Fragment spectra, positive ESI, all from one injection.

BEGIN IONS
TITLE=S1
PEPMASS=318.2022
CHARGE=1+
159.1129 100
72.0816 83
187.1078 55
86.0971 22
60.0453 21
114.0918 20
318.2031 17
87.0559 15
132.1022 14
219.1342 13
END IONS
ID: Likely formula C14H27N3O5 ([M+H]+, ion C14H28N3O5+). Likely class: Polypeptides. Energy setting: 27.5.
Annotated peaks: 60.0453 C2H6NO+ | 72.0816 C4H10N+ | 86.0971 C5H12N+ | 87.0559 C3H7N2O+ | 114.0918 C6H12NO+ | 132.1022 C6H14NO2+ | 159.1129 C7H15N2O2+ | 187.1078 C8H15N2O3+ | 219.1342 C9H19N2O4+ (C5H9NO lost) | 318.2031 precursor
Chance of each structure for C14H27N3O5 [M+H]+: Val-Ser-Leu, CC(C)CC(NC(=O)C(CO)NC(=O)C(N)C(C)C)C(=O)O (0.30) | Val-Ser-Ile, CCC(C)C(NC(=O)C(CO)NC(=O)C(N)C(C)C)C(=O)O (0.09) | other (0.61)

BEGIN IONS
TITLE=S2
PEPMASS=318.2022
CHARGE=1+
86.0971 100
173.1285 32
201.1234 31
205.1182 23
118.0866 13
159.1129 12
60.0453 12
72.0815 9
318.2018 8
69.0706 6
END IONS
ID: Likely formula C14H27N3O5 ([M+H]+, ion C14H28N3O5+). Likely class: Polypeptides. Energy setting: 27.5.
Annotated peaks: 60.0453 C2H6NO+ | 69.0706 C5H9+ | 72.0815 C4H10N+ | 86.0971 C5H12N+ | 118.0866 C5H12NO2+ | 159.1129 C7H15N2O2+ | 173.1285 C8H17N2O2+ | 201.1234 C9H17N2O3+ | 205.1182 C8H17N2O4+ | 318.2018 precursor

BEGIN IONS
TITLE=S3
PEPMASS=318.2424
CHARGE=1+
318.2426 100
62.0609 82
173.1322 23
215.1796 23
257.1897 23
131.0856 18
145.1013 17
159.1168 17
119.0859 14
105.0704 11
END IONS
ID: [M+H]+ of NAE 18:5, C20H31NO2 (rule-based lipid annotation). The chain is known only by its carbons and double bonds. Energy setting: 27.5.
Annotated peaks: 62.0609 C2H8NO+ | 105.0704 C8H9+ | 119.0859 C9H11+ | 131.0856 C10H11+ | 145.1013 C11H13+ | 159.1168 C12H15+ | 173.1322 C13H17+ | 215.1796 C16H23+ | 257.1897 C18H25O+ (C2H7NO lost) | 318.2426 precursor

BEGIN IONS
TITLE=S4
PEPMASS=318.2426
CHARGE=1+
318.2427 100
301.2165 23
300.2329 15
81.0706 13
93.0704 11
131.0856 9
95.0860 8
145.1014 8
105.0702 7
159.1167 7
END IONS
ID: Ion formula C20H32NO2+; adduct and structure open. Energy setting: 27.5.
Annotated peaks: 81.0706 C6H9+ | 93.0704 C7H9+ | 95.0860 C7H11+ | 105.0702 C8H9+ | 131.0856 C10H11+ | 145.1014 C11H13+ | 159.1167 C12H15+ | 300.2329 C20H30NO+ (H2O lost) | 301.2165 C20H29O2+ (NH3 lost) | 318.2427 precursor

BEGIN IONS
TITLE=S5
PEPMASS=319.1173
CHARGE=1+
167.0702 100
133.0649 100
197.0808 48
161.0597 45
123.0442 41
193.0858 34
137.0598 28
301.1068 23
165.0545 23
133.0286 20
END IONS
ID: Likely formula C17H18O6 ([M+H]+, ion C17H19O6+). Energy setting: 27.5.
Annotated peaks: 123.0442 C7H7O2+ | 133.0286 C8H5O2+ | 133.0649 C9H9O+ | 137.0598 C8H9O2+ | 161.0597 C10H9O2+ | 165.0545 C9H9O3+ | 167.0702 C9H11O3+ | 193.0858 C11H13O3+ | 197.0808 C10H13O4+ | 301.1068 C17H17O5+ (H2O lost)

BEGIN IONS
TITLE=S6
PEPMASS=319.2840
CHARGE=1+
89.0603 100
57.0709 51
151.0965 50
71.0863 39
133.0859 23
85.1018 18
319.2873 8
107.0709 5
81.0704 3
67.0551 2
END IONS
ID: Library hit: Triethylene Glycol Monododecyl Ether; C18H38O4; [M+H]+; CCCCCCCCCCCCOCCOCCOCCO. The spectrum does not place double bonds or branches. Energy setting: 27.5.
Annotated peaks: 57.0709 C4H9+ | 71.0863 C5H11+ | 85.1018 C6H13+ | 107.0709 C4H11O3+ | 151.0965 C6H15O4+ | 319.2873 precursor

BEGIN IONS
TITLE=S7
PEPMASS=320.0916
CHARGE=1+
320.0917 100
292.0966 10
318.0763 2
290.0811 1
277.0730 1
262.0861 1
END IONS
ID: Putatively Coptisine (C19H14NO4, [M]+): O1COc2cc3c(cc21)CC[n+]1cc2c4c(ccc2cc1-3)OCO4. (Alkaloids and derivatives / Protoberberine alkaloids and derivatives). Energy setting: 27.5.
Annotated peaks: 262.0861 C17H12NO2+ (C2H2O2 lost) | 277.0730 C17H11NO3+• | 290.0811 C18H12NO3+ (CH2O lost) | 292.0966 C18H14NO3+ (CO lost) | 320.0917 precursor

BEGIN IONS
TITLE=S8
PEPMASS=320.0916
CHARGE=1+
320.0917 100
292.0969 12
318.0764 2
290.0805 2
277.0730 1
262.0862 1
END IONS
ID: Level 2: Coptisine | C19H14NO4 | [M]+ | c1c2c(cc3c1OCO3)-c1cc3ccc4c(c3c[n+]1CC2)OCO4 Stereochemistry is not determined. Compound class: Protoberberine alkaloids and derivatives. Energy setting: 27.5.
Annotated peaks: 262.0862 C17H12NO2+ (C2H2O2 lost) | 292.0969 C18H14NO3+ (CO lost) | 320.0917 precursor

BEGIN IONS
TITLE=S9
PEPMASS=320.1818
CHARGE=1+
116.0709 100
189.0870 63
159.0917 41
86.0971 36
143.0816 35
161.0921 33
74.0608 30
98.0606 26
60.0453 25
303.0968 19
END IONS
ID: Likely formula C13H25N3O6 ([M+H]+, ion C13H26N3O6+). Likely class: Carboxylic acids and derivatives. Energy setting: 27.5.
Annotated peaks: 60.0453 C2H6NO+ | 74.0608 C3H8NO+ | 86.0971 C5H12N+ | 98.0606 C5H8NO+ | 116.0709 C5H10NO2+ | 143.0816 C6H11N2O2+ | 159.0917 C10H11N2+ | 161.0921 C6H13N2O3+ | 189.0870 C7H13N2O4+
Chance of each structure for C13H25N3O6 [M+H]+: Ser-Thr-Ile, CCC(C)C(NC(=O)C(NC(=O)C(N)CO)C(C)O)C(=O)O (0.11) | Ser-Thr-Leu, CC(C)CC(NC(=O)C(NC(=O)C(N)CO)C(C)O)C(=O)O (0.09) | other (0.80)

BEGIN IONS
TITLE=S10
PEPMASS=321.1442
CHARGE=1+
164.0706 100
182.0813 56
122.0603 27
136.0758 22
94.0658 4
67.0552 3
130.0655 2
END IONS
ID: Ion formula C16H21N2O5+; adduct and structure open. Energy setting: 27.5.
Annotated peaks: 122.0603 C7H8NO+ | 136.0758 C8H10NO+ | 164.0706 C9H10NO2+ | 182.0813 C9H12NO3+

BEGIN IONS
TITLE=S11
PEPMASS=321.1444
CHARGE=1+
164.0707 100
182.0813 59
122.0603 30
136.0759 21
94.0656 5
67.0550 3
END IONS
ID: Ion formula C16H21N2O5+; adduct and structure open. Energy setting: 27.5.
Annotated peaks: 94.0656 C6H8N+ | 122.0603 C7H8NO+ | 136.0759 C8H10NO+ | 164.0707 C9H10NO2+ | 182.0813 C9H12NO3+

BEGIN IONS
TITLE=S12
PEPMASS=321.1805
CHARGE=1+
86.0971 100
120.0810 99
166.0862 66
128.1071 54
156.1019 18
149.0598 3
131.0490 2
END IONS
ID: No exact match. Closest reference: 2-pentanamido-3-phenylpropanoic acid, CCCCC(=O)NC(Cc1ccccc1)C(=O)O ([M+H]+ 250.1438), shifted by +71.0371 (+C3H5NO). That gives C17H24N2O4 ([M+H]+). The formula is firmer than the structure. Energy setting: 27.5.
Annotated peaks: 120.0810 C8H10N+ | 128.1071 C7H14NO+ | 131.0490 C9H7O+ | 149.0598 C9H9O2+ | 156.1019 C8H14NO2+ | 166.0862 C9H12NO2+

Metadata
Species named by the depositors: Astragalus membranaceus
Mass spectrometer: Q Exactive
Data set: Reference metabolome of Astragalus membranaceus, several tissues, redundant spectra removed
